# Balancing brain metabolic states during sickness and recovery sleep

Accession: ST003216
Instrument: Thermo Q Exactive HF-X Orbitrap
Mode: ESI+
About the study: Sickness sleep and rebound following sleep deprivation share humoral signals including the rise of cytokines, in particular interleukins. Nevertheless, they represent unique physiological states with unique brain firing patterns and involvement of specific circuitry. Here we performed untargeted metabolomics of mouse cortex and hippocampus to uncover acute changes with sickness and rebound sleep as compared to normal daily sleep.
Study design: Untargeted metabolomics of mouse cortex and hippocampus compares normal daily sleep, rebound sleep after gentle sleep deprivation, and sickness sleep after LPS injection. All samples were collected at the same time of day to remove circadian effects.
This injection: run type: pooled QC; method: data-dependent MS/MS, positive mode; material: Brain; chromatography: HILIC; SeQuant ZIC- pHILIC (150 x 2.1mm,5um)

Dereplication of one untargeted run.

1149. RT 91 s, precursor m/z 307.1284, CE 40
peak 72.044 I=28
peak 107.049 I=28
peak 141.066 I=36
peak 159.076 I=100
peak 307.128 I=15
Formula only (level 4): ion C15H19N2O5+; adduct uncertain.
Annotated peaks: 72.044 C3H6NO+ | 107.049 C7H7O+ | 141.066 C6H9N2O2+ | 159.076 C6H11N2O3+ | 307.128 C15H19N2O5+ precursor

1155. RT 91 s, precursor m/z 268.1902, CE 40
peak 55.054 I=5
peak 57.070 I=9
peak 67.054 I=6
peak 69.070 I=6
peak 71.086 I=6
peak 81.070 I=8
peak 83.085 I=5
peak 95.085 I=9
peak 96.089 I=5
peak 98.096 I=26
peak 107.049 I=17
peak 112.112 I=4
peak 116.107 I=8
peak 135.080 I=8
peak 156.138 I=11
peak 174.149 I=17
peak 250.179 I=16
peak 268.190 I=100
Composition C15H26NO3+; not identified further. Class: Phenol ethers.
Annotated peaks: 55.054 C4H7+ | 57.070 C4H9+ | 67.054 C5H7+ | 69.070 C5H9+ | 71.086 C5H11+ | 81.070 C6H9+ | 83.085 C6H11+ | 95.085 C7H11+ | 98.096 C6H12N+ | 107.049 C7H7O+ | 112.112 C7H14N+ | 116.107 C6H14NO+ | 135.080 C9H11O+ | 156.138 C9H18NO+ | 174.149 C9H20NO2+ loss of C6H6O | 250.179 C15H24NO2+ loss of H2O | 268.190 C15H26NO3+ precursor

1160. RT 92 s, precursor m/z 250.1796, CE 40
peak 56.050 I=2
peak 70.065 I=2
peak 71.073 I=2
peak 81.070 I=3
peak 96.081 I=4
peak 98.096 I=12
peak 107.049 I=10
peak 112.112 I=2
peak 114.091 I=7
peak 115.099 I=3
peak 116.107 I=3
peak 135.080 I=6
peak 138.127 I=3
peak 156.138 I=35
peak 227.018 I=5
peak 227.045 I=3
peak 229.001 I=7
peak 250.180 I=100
Likely formula C15H23NO2 ([M+H]+, ion C15H24NO2+). Class: Phenol ethers.
Structure candidates for C15H23NO2 [M+H]+, most likely first: CC(CN1CC(C)OC(C)C1)Oc1ccccc1 (in silico), p=0.11 | other, p=0.89
Annotated peaks: 56.050 C3H6N+ | 70.065 C4H8N+ | 81.070 C6H9+ | 96.081 C6H10N+ | 98.096 C6H12N+ | 107.049 C7H7O+ | 112.112 C7H14N+ | 114.091 C6H12NO+ | 116.107 C6H14NO+ | 135.080 C9H11O+ | 138.127 C9H16N+ | 156.138 C9H18NO+ loss of C6H6O | 250.180 C15H24NO2+ precursor

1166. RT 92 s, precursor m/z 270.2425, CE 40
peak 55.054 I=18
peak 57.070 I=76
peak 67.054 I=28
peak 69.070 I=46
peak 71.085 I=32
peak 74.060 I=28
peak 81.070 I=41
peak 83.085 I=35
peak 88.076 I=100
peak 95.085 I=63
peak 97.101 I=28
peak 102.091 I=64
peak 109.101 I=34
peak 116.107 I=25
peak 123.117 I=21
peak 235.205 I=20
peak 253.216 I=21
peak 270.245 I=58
Composition C16H32NO2+; not identified further.
Annotated peaks: 55.054 C4H7+ | 57.070 C4H9+ | 67.054 C5H7+ | 69.070 C5H9+ | 71.085 C5H11+ | 81.070 C6H9+ | 83.085 C6H11+ | 95.085 C7H11+ | 97.101 C7H13+ | 109.101 C8H13+ | 123.117 C9H15+ | 235.205 C16H27O+ loss of H2O + NH3 | 253.216 C16H29O2+ loss of NH3 | 270.245 C16H32NO2+ precursor

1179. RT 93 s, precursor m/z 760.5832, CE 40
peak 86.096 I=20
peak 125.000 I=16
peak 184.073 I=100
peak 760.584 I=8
Fragments are those of a phosphatidylcholine. Mass fits PC 34:1, C42H82NO8P, as [M+H]+. Sum composition; the individual chains are not resolved.
Annotated peaks: 86.096 C5H12N+ | 125.000 C2H6O4P+ | 184.073 C5H15NO4P+ | 760.584 C42H83NO8P+ precursor

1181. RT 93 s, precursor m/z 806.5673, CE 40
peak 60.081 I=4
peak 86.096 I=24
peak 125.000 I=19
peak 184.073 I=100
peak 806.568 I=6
Lipid: PC 38:6 (C46H80NO8P, [M+H]+).
Annotated peaks: 60.081 C3H10N+ | 86.096 C5H12N+ | 125.000 C2H6O4P+ | 184.073 C5H15NO4P+ | 806.568 C46H81NO8P+ precursor

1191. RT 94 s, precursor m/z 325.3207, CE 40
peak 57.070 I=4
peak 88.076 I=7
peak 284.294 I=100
Tentative composition C20H41N2O+.
Annotated peaks: 57.070 C4H9+ | 88.076 C4H10NO+ | 284.294 C18H38NO+ loss of C2H3N

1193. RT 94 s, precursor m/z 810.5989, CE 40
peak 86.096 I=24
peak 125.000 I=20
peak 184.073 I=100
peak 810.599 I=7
Composition C44H86NNaO8P+; not identified further. Class: Glycerophospholipids. This ion alone may not settle the call.
Annotated peaks: 86.096 C5H12N+ | 810.599 C44H86NNaO8P+ precursor

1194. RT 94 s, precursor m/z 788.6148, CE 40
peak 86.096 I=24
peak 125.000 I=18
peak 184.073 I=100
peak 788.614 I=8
phosphatidylcholine; PC 36:1; C44H86NO8P; [M+H]+.
Annotated peaks: 86.096 C5H12N+ | 125.000 C2H6O4P+ | 184.073 C5H15NO4P+ | 788.614 C44H87NO8P+ precursor

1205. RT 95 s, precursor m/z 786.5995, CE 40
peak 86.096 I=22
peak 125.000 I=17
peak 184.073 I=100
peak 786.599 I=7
Level 3: PC 36:2 | C44H84NO8P | [M+H]+. Sum composition; the individual chains are not resolved.
Annotated peaks: 86.096 C5H12N+ | 125.000 C2H6O4P+ | 184.073 C5H15NO4P+ | 786.599 C44H85NO8P+ precursor

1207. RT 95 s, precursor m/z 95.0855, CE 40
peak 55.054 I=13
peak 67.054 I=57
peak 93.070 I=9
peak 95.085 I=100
Composition C7H11+; not identified further.
Annotated peaks: 55.054 C4H7+ loss of C3H4 | 67.054 C5H7+ loss of C2H4 | 95.085 C7H11+ precursor

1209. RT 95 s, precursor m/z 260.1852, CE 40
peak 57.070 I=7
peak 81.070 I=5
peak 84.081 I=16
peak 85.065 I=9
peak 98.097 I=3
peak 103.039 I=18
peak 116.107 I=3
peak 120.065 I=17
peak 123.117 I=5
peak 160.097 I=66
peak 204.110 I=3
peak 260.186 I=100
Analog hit: 4-Hydroxy-1-(2-hydroxyethyl)-2,2,6,6-tetramethylpiperidine | CC1(C)CC(O)CC(C)(C)N1CCO | [M+H]+ | delta +58.0055 | +C2H2O2. So [M+H]+ of C13H25NO4. The link is tentative.
Annotated peaks: 57.070 C4H9+ | 81.070 C6H9+ | 84.081 C5H10N+ | 85.065 C5H9O+ | 103.039 C4H7O3+ | 120.065 C4H10NO3+ | 123.117 C9H15+ | 160.097 C7H14NO3+ | 260.186 C13H26NO4+ precursor

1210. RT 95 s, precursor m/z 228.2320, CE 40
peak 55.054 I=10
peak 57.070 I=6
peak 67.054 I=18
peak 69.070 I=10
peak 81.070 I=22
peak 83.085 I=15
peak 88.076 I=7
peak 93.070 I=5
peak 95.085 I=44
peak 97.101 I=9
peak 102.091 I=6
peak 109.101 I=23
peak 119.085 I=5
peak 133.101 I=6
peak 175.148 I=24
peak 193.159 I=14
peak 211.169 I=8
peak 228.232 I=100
Likely formula C14H29NO ([M+H]+, ion C14H30NO+).
Structure candidates for C14H29NO [M+H]+, most likely first: 2-aminotetradec-3-en-1-ol, CCCCCCCCCCC=CC(N)CO, p=0.14 | other, p=0.86
Annotated peaks: 55.054 C4H7+ | 57.070 C4H9+ | 67.054 C5H7+ | 69.070 C5H9+ | 81.070 C6H9+ | 83.085 C6H11+ | 88.076 C4H10NO+ | 93.070 C7H9+ | 95.085 C7H11+ | 97.101 C7H13+ | 102.091 C5H12NO+ | 109.101 C8H13+ | 228.232 C14H30NO+ precursor

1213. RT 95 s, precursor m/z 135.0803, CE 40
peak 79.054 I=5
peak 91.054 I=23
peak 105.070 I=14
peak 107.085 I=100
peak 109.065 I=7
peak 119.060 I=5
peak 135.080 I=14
Composition C9H11O+; not identified further. Class: Benzene and substituted derivatives. May be an in-source fragment.
Annotated peaks: 79.054 C6H7+ loss of C3H4O | 91.054 C7H7+ loss of C2H4O | 105.070 C8H9+ loss of CH2O | 107.085 C8H11+ loss of CO | 109.065 C7H9O+ loss of C2H2 | 135.080 C9H11O+ precursor

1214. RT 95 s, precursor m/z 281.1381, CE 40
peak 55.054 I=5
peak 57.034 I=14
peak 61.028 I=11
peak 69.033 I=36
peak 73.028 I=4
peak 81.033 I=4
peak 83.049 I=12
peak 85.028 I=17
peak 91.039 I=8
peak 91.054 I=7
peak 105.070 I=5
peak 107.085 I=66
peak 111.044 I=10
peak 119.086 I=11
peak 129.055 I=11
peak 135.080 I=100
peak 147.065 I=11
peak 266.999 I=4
Composition C15H21O5+; not identified further.
Structure candidates for C15H22O6 [M+H-H2O]+, most likely first: Cc1ccc(C2OC(CO)C(O)C(C(O)CO)O2)cc1C, p=0.27 | Cc1ccc(C2OCC(O)C(C(O)C(O)CO)O2)cc1C, p=0.09 | Cc1ccc(C2OCC(O)C(C(O)C(O)CO)O2)c(C)c1, p=0.07 | other, p=0.57
Annotated peaks: 55.054 C4H7+ | 57.034 C3H5O+ | 61.028 C2H5O2+ | 69.033 C4H5O+ | 73.028 C3H5O2+ | 81.033 C5H5O+ | 83.049 C5H7O+ | 85.028 C4H5O2+ | 91.039 C3H7O3+ | 91.054 C7H7+ | 105.070 C8H9+ | 107.085 C8H11+ | 111.044 C6H7O2+ | 119.086 C9H11+ | 129.055 C6H9O3+ | 135.080 C9H11O+ | 147.065 C6H11O4+

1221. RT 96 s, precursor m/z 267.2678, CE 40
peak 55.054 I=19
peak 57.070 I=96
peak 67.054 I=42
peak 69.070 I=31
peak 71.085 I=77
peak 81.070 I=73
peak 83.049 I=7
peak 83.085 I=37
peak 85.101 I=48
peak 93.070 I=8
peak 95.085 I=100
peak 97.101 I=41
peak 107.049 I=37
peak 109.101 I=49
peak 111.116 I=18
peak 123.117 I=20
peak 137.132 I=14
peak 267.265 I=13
Composition C18H35O+; not identified further.
Annotated peaks: 55.054 C4H7+ | 57.070 C4H9+ | 67.054 C5H7+ | 69.070 C5H9+ | 71.085 C5H11+ | 81.070 C6H9+ | 83.049 C5H7O+ | 83.085 C6H11+ | 85.101 C6H13+ | 93.070 C7H9+ | 95.085 C7H11+ | 97.101 C7H13+ | 109.101 C8H13+ | 111.116 C8H15+ | 123.117 C9H15+ | 137.132 C10H17+

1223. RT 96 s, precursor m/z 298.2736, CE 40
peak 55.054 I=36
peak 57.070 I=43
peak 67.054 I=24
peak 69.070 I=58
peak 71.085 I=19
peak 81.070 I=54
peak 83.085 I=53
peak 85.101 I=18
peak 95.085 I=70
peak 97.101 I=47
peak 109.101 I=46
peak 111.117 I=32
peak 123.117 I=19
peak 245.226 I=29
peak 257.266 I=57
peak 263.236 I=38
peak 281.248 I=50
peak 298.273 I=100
Composition C18H36NO2+; not identified further.
Annotated peaks: 55.054 C4H7+ | 57.070 C4H9+ | 67.054 C5H7+ | 69.070 C5H9+ | 71.085 C5H11+ | 81.070 C6H9+ | 83.085 C6H11+ | 85.101 C6H13+ | 95.085 C7H11+ | 97.101 C7H13+ | 109.101 C8H13+ | 111.117 C8H15+ | 123.117 C9H15+ | 245.226 C18H29+ loss of 2 H2O + NH3 | 263.236 C18H31O+ loss of H2O + NH3 | 281.248 C18H33O2+ loss of NH3 | 298.273 C18H36NO2+ precursor

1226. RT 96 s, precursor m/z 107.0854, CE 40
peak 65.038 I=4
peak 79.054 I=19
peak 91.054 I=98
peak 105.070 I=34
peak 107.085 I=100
Composition C8H11+; not identified further.
Annotated peaks: 65.038 C5H5+ loss of C3H6 | 79.054 C6H7+ loss of C2H4 | 91.054 C7H7+ loss of CH4 | 107.085 C8H11+ precursor

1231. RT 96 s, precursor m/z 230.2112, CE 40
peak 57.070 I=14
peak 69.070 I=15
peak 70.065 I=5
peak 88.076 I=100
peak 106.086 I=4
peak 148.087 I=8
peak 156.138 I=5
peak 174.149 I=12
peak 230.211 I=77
Likely formula C13H27NO2 ([M+H]+, ion C13H28NO2+).
Annotated peaks: 57.070 C4H9+ | 69.070 C5H9+ | 70.065 C4H8N+ | 88.076 C4H10NO+ | 106.086 C4H12NO2+ | 156.138 C9H18NO+ loss of C4H10O | 174.149 C9H20NO2+ loss of C4H8 | 230.211 C13H28NO2+ precursor

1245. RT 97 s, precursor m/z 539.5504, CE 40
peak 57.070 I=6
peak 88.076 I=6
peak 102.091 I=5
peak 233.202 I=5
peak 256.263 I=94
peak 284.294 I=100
Tentative composition C34H71N2O2+. Class: Fatty Acyls.
Annotated peaks: 57.070 C4H9+ | 88.076 C4H10NO+ | 102.091 C5H12NO+ | 256.263 C16H34NO+ | 284.294 C18H38NO+

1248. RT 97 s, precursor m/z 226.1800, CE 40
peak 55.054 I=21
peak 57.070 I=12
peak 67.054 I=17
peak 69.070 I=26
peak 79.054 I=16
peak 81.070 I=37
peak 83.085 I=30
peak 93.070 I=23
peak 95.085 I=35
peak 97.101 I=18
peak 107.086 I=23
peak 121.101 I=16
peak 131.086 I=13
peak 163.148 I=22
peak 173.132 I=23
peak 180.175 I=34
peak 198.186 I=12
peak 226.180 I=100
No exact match. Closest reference: FA 13:1;O2 ([M+H-H2O]+ 227.1642), shifted by -0.9840 (+HN -O). That gives C13H24NO2+. Suggests O replaced by NH (such as acid to amide). The link is tentative.
Annotated peaks: 55.054 C4H7+ | 57.070 C4H9+ | 67.054 C5H7+ | 69.070 C5H9+ | 79.054 C6H7+ | 81.070 C6H9+ | 83.085 C6H11+ | 93.070 C7H9+ | 95.085 C7H11+ | 97.101 C7H13+ | 107.086 C8H11+ | 121.101 C9H13+ | 163.148 C12H19+ loss of CH5NO2 | 180.175 C12H22N+ loss of CH2O2 | 226.180 C13H24NO2+ precursor

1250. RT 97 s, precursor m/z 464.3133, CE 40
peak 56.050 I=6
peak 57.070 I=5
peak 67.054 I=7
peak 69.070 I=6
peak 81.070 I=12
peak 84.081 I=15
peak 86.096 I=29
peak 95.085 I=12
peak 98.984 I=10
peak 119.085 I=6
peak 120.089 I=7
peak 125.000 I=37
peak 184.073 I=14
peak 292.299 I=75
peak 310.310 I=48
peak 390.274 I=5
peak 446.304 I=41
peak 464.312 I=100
[M+H]+ of LPE O-18:2, C23H46NO6P.
Annotated peaks: 56.050 C3H6N+ | 57.070 C4H9+ | 67.054 C5H7+ | 69.070 C5H9+ | 81.070 C6H9+ | 84.081 C5H10N+ | 86.096 C5H12N+ | 95.085 C7H11+ | 98.984 H4O4P+ | 119.085 C9H11+ | 125.000 C2H6O4P+ | 184.073 C5H15NO4P+ | 292.299 C20H38N+ | 310.310 C20H40NO+ | 464.312 C23H47NO6P+ precursor

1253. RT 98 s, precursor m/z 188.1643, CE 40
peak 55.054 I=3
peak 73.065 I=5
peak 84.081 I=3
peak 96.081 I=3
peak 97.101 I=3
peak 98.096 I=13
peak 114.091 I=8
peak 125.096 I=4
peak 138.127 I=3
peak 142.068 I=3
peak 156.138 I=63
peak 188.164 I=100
Likely formula C10H21NO2 ([M+H]+, ion C10H22NO2+).
Annotated peaks: 55.054 C4H7+ | 73.065 C4H9O+ | 84.081 C5H10N+ | 96.081 C6H10N+ loss of C4H12O2 | 97.101 C7H13+ loss of C3H9NO2 | 98.096 C6H12N+ loss of C4H10O2 | 114.091 C6H12NO+ loss of C4H10O | 125.096 C8H13O+ loss of C2H9NO | 138.127 C9H16N+ loss of CH6O2 | 156.138 C9H18NO+ loss of CH4O | 188.164 C10H22NO2+ precursor

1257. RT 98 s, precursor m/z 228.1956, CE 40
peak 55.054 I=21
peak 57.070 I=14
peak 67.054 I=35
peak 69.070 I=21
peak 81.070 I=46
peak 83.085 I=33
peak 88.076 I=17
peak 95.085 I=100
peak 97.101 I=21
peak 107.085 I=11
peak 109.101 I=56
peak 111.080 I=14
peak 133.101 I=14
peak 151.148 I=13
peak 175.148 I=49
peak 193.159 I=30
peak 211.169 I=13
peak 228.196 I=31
Composition C13H26NO2+; not identified further. Class: Fatty Acyls.
Annotated peaks: 55.054 C4H7+ | 57.070 C4H9+ | 67.054 C5H7+ | 69.070 C5H9+ | 81.070 C6H9+ | 83.085 C6H11+ | 88.076 C4H10NO+ | 95.085 C7H11+ | 97.101 C7H13+ | 107.085 C8H11+ | 109.101 C8H13+ | 111.080 C7H11O+ | 133.101 C10H13+ loss of C3H13NO2 | 151.148 C11H19+ loss of C2H7NO2 | 175.148 C13H19+ loss of 2 H2O + NH3 | 193.159 C13H21O+ loss of H2O + NH3 | 211.169 C13H23O2+ loss of NH3 | 228.196 C13H26NO2+ precursor

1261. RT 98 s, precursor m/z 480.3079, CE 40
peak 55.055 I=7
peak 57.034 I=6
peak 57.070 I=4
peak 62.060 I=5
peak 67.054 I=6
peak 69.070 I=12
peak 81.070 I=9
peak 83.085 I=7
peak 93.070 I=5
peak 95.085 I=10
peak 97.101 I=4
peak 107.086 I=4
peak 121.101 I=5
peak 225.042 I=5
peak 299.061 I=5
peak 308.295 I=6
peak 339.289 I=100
Lipid: LPE 18:1 (C23H46NO7P, [M+H]+). Double-bond position and branching are not determined.
Annotated peaks: 55.055 C4H7+ | 57.034 C3H5O+ | 57.070 C4H9+ | 62.060 C2H8NO+ | 67.054 C5H7+ | 69.070 C5H9+ | 81.070 C6H9+ | 83.085 C6H11+ | 93.070 C7H9+ | 95.085 C7H11+ | 97.101 C7H13+ | 107.086 C8H11+ | 121.101 C9H13+ | 308.295 C20H38NO+ | 339.289 C21H39O3+

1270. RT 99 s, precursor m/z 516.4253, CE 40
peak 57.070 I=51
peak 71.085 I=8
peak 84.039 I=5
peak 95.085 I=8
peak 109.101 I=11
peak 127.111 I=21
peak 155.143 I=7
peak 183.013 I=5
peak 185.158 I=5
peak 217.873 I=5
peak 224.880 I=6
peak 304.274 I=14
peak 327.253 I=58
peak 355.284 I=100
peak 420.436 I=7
Likely formula C29H54O6 ([M+NH4]+, ion C29H58NO6+).
Annotated peaks: 57.070 C4H9+ | 71.085 C5H11+ | 95.085 C7H11+ | 109.101 C8H13+ | 127.111 C8H15O+ | 155.143 C10H19O+ | 327.253 C19H35O4+ | 355.284 C21H39O4+

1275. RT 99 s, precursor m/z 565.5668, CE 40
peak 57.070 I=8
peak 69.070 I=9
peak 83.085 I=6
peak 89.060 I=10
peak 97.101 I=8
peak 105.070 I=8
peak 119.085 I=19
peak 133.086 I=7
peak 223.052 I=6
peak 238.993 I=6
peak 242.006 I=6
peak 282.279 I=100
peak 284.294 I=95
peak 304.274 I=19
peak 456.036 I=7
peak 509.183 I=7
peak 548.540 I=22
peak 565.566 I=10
Likely formula C36H72N2O2 ([M+H]+, ion C36H73N2O2+).
Annotated peaks: 57.070 C4H9+ | 69.070 C5H9+ | 83.085 C6H11+ | 97.101 C7H13+ | 105.070 C8H9+ | 119.085 C9H11+ | 282.279 C18H36NO+ | 284.294 C18H38NO+ | 548.540 C36H70NO2+ loss of NH3 | 565.566 C36H73N2O2+ precursor

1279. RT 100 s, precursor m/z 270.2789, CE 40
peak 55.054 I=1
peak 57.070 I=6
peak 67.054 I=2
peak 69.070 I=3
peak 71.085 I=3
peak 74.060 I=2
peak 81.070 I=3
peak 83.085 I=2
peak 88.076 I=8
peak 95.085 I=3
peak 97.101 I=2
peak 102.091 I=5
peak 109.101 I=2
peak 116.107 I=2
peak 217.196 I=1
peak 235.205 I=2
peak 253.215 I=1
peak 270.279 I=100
Likely formula C17H35NO ([M+H]+, ion C17H36NO+). Class: Fatty Acyls.
Structure candidates for C17H35NO [M+H]+, most likely first: Heptadecanamide, CCCCCCCCCCCCCCCCC(N)=O, p=0.48 | other, p=0.52
Annotated peaks: 55.054 C4H7+ | 57.070 C4H9+ | 67.054 C5H7+ | 69.070 C5H9+ | 71.085 C5H11+ | 74.060 C3H8NO+ | 81.070 C6H9+ | 83.085 C6H11+ | 88.076 C4H10NO+ | 95.085 C7H11+ | 97.101 C7H13+ | 102.091 C5H12NO+ | 109.101 C8H13+ | 116.107 C6H14NO+ | 270.279 C17H36NO+ precursor

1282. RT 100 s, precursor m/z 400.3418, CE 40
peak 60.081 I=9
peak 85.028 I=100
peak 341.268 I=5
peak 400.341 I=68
Composition C23H46NO4+; not identified further. Class: Fatty Acyls.
Annotated peaks: 60.081 C3H10N+ | 85.028 C4H5O2+ | 341.268 C20H37O4+ loss of C3H9N | 400.341 C23H46NO4+ precursor
